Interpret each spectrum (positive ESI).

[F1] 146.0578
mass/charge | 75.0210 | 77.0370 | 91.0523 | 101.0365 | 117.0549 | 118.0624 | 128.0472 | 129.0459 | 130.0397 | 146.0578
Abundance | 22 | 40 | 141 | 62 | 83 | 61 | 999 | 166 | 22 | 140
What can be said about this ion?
The ion is C9H8NO+. Confidence 0.92. RT = 2.5 min.
Assigned peaks: 146.0578: C9H8NO+ precursor; 128.0472: C9H6N+; 101.0365: C8H5+; 91.0523: C7H7+

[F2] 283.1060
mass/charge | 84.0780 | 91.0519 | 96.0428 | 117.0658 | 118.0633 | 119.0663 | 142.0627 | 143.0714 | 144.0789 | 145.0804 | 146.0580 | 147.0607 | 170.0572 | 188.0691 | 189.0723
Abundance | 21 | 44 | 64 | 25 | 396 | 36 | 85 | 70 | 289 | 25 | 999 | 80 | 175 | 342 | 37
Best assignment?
The ion is C16H15N2O3+. Confidence 0.94. RT = 2.4 min.
Assigned peaks: 188.0691: C11H10NO2+; 170.0572: C11H8NO+; 146.0580: C9H8NO+; 144.0789: C10H10N+; 142.0627: C10H8N+; 118.0633: C8H8N+; 96.0428: C5H6NO+
Possible structures for C16H15N2O3 [M]+ (probability): 23% O=C(O)C(Cc1c[nH]c2ccccc12)[n+]1cccc(O)c1 (in silico); 77% none of these

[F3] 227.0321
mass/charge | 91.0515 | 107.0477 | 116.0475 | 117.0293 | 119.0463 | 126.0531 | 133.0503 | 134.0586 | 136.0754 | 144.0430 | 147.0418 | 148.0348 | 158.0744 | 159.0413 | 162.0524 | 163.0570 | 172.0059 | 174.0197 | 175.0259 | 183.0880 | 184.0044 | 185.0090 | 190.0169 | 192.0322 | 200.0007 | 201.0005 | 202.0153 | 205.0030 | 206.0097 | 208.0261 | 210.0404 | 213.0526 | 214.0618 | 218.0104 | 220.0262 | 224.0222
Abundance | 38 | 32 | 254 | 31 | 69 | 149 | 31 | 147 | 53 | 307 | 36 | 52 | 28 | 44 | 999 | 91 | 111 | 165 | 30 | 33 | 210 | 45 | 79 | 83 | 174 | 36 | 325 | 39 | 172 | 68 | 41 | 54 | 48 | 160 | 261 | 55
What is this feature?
No annotation. RT = 1.5 min

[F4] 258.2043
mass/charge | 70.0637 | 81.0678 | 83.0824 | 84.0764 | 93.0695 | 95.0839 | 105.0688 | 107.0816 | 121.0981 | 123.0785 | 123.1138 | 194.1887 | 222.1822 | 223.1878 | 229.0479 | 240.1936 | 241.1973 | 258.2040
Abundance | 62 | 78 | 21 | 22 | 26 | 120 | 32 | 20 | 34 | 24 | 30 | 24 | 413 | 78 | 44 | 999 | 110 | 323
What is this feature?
Ion C14H28NO3+, likely [M+H]+ of C14H27NO3; structure open. Confidence 0.91. RT = 2.9 min.
Assigned peaks: 258.2040: C14H28NO3+ precursor; 240.1936: C14H26NO2+; 222.1822: C14H24NO+; 95.0839: C7H11+; 70.0637: C4H8N+
Possible structures for C14H27NO3 [M+H]+ (probability): 21% CC1NC(CCCCCCCC(=O)O)CCC1O; 79% none of these

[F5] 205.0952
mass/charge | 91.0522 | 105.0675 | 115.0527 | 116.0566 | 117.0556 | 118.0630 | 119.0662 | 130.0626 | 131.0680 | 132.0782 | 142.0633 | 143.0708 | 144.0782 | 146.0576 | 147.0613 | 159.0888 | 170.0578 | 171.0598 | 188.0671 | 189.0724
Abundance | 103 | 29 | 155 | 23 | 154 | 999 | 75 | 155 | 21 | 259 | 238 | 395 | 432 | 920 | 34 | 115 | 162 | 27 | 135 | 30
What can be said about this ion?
[M+H]+ of Tryptophan (C11H12N2O2); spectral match. NC(Cc1c[nH]c2ccccc12)C(=O)O. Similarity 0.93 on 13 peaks. RT = 0.8 min.
Assigned peaks: 170.0578: C11H8NO+; 159.0888: C10H11N2+ tryptophan immonium; 146.0576: C9H8NO+; 144.0782: C10H10N+; 143.0708: C10H9N+•; 142.0633: C10H8N+; 132.0782: C9H10N+ (*Cc1c[nH]c2ccccc12); 130.0626: C9H8N+ indolylmethyl (quinolinium); 118.0630: C8H8N+ (*c1c[nH]c2ccccc12); 117.0556: C8H7N+•; 115.0527: C9H7+; 91.0522: C7H7+

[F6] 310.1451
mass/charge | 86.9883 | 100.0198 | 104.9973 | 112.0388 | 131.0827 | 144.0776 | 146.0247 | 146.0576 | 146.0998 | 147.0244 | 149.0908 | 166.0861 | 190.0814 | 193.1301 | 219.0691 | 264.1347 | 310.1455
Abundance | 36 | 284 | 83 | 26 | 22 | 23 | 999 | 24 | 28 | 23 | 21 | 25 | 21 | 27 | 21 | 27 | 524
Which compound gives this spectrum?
Not annotated. RT = 2.2 min

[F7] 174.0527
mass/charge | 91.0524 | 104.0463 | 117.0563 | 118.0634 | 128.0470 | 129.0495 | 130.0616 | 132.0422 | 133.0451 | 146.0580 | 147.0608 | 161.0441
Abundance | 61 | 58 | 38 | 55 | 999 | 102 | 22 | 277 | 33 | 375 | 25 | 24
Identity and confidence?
The ion is C10H8NO2+. Confidence 1.00. RT = 2.5 min.
Assigned peaks: 146.0580: C9H8NO+; 132.0422: C8H6NO+; 128.0470: C9H6N+; 118.0634: C8H8N+; 91.0524: C7H7+
Possible structures for C10H9NO3 [M+H-H2O]+ (probability): 30% (2-oxo-2,3-dihydro-1H-indol-3-yl)acetic acid, O=C(O)CC1C(O)=Nc2ccccc21; 70% none of these

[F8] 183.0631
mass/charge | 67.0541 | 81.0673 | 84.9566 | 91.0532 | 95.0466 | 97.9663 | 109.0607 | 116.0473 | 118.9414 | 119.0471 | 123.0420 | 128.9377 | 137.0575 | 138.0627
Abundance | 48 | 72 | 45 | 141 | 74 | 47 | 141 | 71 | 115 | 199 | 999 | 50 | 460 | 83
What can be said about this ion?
Ion C9H11O4+, likely [M+H]+ of C9H10O4; structure open. Confidence 0.98. RT = 1.1 min.
Assigned peaks: 137.0575: C8H9O2+; 123.0420: C7H7O2+; 119.0471: C8H7O+; 91.0532: C7H7+; 67.0541: C5H7+
Possible structures for C9H10O4 [M+H]+ (probability): 29% 3,5-Dihydroxyphenylpropionoic acid, O=C(O)CCc1cc(O)cc(O)c1; 3% O=C(O)CCC1=CC(=O)C(O)C=C1 (in silico); 3% Hydroxyphenyllactic acid, O=C(O)C(O)Cc1ccc(O)cc1; 65% none of these

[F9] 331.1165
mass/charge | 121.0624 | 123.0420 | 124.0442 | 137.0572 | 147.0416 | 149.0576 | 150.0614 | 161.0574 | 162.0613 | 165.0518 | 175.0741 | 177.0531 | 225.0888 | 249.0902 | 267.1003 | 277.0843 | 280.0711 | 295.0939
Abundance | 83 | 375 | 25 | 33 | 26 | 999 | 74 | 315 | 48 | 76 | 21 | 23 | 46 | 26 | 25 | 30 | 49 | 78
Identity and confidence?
Ion C18H19O6+, likely [M+H]+ of C18H18O6; structure open. Confidence 0.96. RT = 3.2 min.
Assigned peaks: 295.0939: C18H15O4+; 225.0888: C15H13O2+; 165.0518: C9H9O3+; 161.0574: C10H9O2+; 149.0576: C9H9O2+; 123.0420: C7H7O2+; 121.0624: C8H9O+
Possible structures for C18H18O6 [M+H]+ (probability): 13% 3,4-bis[(3,4-dihydroxyphenyl)methyl]oxolan-2-one, O=C1OCC(Cc2ccc(O)c(O)c2)C1Cc1ccc(O)c(O)c1; 6% O=C1OCC(Cc2cc(O)cc(O)c2)C1Cc1cc(O)cc(O)c1 (in silico); 81% none of these

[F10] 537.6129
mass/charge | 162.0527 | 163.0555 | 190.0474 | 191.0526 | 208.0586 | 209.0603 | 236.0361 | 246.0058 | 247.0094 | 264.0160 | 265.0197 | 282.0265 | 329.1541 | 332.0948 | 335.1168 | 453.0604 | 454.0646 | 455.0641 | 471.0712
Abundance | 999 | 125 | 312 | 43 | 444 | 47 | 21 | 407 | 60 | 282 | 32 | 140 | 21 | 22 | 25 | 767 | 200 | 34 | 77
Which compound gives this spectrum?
No confident match or formula. RT = 1.6 min

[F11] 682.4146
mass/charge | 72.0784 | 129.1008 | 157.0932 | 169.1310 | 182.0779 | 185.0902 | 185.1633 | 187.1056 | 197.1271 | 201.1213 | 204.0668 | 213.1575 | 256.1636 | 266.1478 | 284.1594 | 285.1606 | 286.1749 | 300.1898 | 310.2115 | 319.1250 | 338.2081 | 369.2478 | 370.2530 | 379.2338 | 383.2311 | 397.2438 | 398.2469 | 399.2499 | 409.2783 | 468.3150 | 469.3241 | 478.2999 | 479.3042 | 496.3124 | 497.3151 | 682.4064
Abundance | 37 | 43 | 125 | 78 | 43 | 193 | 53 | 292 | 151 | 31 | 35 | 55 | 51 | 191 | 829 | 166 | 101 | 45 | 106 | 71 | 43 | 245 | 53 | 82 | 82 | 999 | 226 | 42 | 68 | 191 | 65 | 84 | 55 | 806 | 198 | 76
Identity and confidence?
Ion C32H56N7O9+, likely [M+H]+ of C32H55N7O9; structure open. Class: Polypeptides. Confidence 0.97. RT = 3.2 min.
Assigned peaks: 682.4064: C32H56N7O9+ precursor; 496.3124: C29H42N3O4+; 397.2438: C24H33N2O3+; 338.2081: C22H28NO2+; 286.1749: C14H20N7+; 266.1478: C13H20N3O3+; 256.1636: C12H22N3O3+; 213.1575: C11H21N2O2+; 197.1271: C10H17N2O2+; 187.1056: C8H15N2O3+; 185.1633: C10H21N2O+; 185.0902: C8H13N2O3+; 169.1310: C9H17N2O+; 129.1008: C6H13N2O+

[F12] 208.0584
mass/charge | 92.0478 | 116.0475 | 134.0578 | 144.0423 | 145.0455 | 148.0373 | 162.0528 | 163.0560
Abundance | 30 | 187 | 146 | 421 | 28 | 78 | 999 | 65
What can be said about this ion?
Ion C10H10NO4+, likely [M+H]+ of C10H9NO4; structure open. Confidence 1.00. RT = 1.5 min.
Assigned peaks: 162.0528: C9H8NO2+; 148.0373: C8H6NO2+; 144.0423: C9H6NO+; 134.0578: C8H8NO+; 116.0475: C8H6N+
Possible structures for C10H9NO4 [M+H]+ (probability): 14% 2-(7-hydroxy-2-oxo-1,3-dihydroindol-3-yl)acetic acid, O=C(O)CC1C(=O)Nc2c(O)cccc21; 5% 2-(6-hydroxy-2-oxo-1,3-dihydroindol-3-yl)acetic acid, O=C(O)CC1C(=O)Nc2cc(O)ccc21; 3% 2-(5-hydroxy-2-oxo-1,3-dihydroindol-3-yl)acetic acid, O=C(O)CC1C(=O)Nc2ccc(O)cc21 (in silico); 78% none of these

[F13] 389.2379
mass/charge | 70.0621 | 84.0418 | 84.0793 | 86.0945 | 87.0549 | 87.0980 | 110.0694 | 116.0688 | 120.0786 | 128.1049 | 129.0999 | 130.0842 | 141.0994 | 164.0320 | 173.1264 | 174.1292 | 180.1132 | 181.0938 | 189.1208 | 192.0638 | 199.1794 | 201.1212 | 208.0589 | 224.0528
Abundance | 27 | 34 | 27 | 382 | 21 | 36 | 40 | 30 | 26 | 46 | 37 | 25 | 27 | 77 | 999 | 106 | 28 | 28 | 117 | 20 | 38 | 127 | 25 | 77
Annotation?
Ion C17H33N4O6+, likely [M+H]+ of C17H32N4O6; structure open. Confidence 0.97. RT = 2.8 min.
Assigned peaks: 201.1212: C9H17N2O3+; 189.1208: C8H17N2O3+; 173.1264: C8H17N2O2+; 164.0320: C8H6NO3+; 128.1049: C7H14NO+; 86.0945: C5H12N+

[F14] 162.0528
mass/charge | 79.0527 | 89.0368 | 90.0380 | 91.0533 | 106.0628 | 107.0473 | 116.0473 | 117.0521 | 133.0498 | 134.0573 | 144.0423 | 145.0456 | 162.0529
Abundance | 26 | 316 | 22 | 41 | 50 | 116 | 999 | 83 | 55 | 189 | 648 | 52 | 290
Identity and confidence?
The ion is C9H8NO2+. Confidence 1.00. May be an in-source fragment of F12. RT = 1.5 min.
Assigned peaks: 162.0529: C9H8NO2+ precursor; 144.0423: C9H6NO+; 116.0473: C8H6N+; 107.0473: C7H7O+; 91.0533: C7H7+; 89.0368: C7H5+

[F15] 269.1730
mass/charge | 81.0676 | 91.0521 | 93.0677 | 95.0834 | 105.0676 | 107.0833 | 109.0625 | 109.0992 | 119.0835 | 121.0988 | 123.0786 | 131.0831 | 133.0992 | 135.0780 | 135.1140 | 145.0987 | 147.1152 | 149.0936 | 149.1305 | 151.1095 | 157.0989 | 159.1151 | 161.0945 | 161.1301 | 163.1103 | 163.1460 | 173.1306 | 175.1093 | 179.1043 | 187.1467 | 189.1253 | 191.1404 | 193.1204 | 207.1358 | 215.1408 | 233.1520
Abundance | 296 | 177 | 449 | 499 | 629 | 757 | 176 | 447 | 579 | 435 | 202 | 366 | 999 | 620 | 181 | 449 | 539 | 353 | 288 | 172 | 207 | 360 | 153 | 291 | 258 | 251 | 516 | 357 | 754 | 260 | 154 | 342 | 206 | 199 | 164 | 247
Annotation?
The ion is C15H25O4+. Class: Prenol lipids. Confidence 1.00. RT = 2.6 min.
Assigned peaks: 233.1520: C15H21O2+; 215.1408: C15H19O+; 207.1358: C13H19O2+; 193.1204: C12H17O2+; 191.1404: C13H19O+; 189.1253: C13H17O+; 187.1467: C14H19+; 179.1043: C11H15O2+; 175.1093: C12H15O+; 173.1306: C13H17+; 163.1460: C12H19+; 163.1103: C11H15O+; 161.1301: C12H17+; 159.1151: C12H15+; 157.0989: C12H13+; 151.1095: C10H15O+; 149.1305: C11H17+; 149.0936: C10H13O+; 147.1152: C11H15+; 145.0987: C11H13+; 135.0780: C9H11O+; 133.0992: C10H13+; 131.0831: C10H11+; 123.0786: C8H11O+; 121.0988: C9H13+; 119.0835: C9H11+; 109.0992: C8H13+; 109.0625: C7H9O+; 107.0833: C8H11+; 105.0676: C8H9+; 95.0834: C7H11+; 91.0521: C7H7+

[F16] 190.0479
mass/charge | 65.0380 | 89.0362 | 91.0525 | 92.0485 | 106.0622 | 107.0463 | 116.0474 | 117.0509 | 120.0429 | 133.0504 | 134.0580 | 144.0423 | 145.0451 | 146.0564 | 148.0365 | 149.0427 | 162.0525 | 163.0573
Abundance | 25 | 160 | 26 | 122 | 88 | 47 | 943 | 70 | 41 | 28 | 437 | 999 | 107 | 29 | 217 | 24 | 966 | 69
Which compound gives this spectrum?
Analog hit: 3-Cyano-7-hydroxycoumarin | N#Cc1cc2ccc(O)cc2oc1=O | [M+H]+ | delta +2.0157 | +H2. (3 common, 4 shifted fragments) Ion C10H8NO3+, neutral C10H7NO3. Probably two more hydrogens (a reduced form); the site is not known. The formula is firmer than the structure. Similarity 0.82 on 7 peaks. RT = 1.5 min.
Assigned peaks: 162.0525: C9H8NO2+; 144.0423: C9H6NO+; 134.0580: C8H8NO+; 116.0474: C8H6N+; 91.0525: C7H7+

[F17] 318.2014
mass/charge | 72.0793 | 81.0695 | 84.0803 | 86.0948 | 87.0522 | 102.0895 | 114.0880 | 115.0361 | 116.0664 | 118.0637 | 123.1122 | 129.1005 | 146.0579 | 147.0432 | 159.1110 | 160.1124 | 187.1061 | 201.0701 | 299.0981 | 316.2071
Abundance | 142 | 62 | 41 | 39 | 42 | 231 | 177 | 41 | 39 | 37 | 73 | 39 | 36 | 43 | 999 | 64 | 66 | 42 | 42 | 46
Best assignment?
Ion C14H28N3O5+, likely [M+H]+ of C14H27N3O5; structure open. Confidence 0.97. RT = 2.2 min.
Assigned peaks: 187.1061: C8H15N2O3+; 159.1110: C7H15N2O2+; 147.0432: C9H7O2+; 102.0895: C5H12NO+; 84.0803: C5H10N+; 81.0695: C6H9+; 72.0793: C4H10N+
Possible structures for C14H27N3O5 [M+H]+ (probability): 14% Ser-Val-Leu, CC(C)CC(NC(=O)C(NC(=O)C(N)CO)C(C)C)C(=O)O; 7% Ser-Val-Ile, CCC(C)C(NC(=O)C(NC(=O)C(N)CO)C(C)C)C(=O)O; 79% none of these

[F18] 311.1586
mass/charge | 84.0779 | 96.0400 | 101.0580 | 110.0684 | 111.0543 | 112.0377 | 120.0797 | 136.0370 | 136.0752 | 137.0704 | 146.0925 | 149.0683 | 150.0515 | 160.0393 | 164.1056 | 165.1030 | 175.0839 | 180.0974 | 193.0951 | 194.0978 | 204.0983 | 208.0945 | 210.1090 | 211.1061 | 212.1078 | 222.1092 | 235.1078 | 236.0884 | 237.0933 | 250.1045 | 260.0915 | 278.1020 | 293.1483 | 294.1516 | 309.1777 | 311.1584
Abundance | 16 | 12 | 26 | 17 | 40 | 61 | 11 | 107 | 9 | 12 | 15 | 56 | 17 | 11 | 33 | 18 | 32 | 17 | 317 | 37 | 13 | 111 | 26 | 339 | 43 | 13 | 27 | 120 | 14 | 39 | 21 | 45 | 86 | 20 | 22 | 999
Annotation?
Formula only (level 4): C15H22N2O5, [M+H]+. RT = 2.6 min.
Assigned peaks: 311.1584: C15H23N2O5+ precursor; 250.1045: C13H16NO4+; 236.0884: C12H14NO4+; 211.1061: C10H15N2O3+; 210.1090: C11H16NO3+; 208.0945: C11H14NO3+; 193.0951: C10H13N2O2+; 175.0839: C10H11N2O+; 164.1056: C10H14NO+; 149.0683: C8H9N2O+; 136.0370: C7H6NO2+; 112.0377: C5H6NO2+; 111.0543: C5H7N2O+; 101.0580: C5H9O2+

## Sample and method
Organism: Mus musculus
Acquired on: maXis
Study design: Fecal metabolomics of mice in a study of how CRTAM modulation affects the balance between gut microbiota and the mucosal immune system, at baseline and during enteric Salmonella infection. Fecal samples were collected from individual mice at several days around infection, alongside extraction blanks.
Treatment: Salmonella infection
Extract: 50% methanol
Sex: female
Method: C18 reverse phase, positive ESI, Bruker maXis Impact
Time: day 10
Material: feces
Health: healthy
Title: SEED - Mouse Fecal Samples
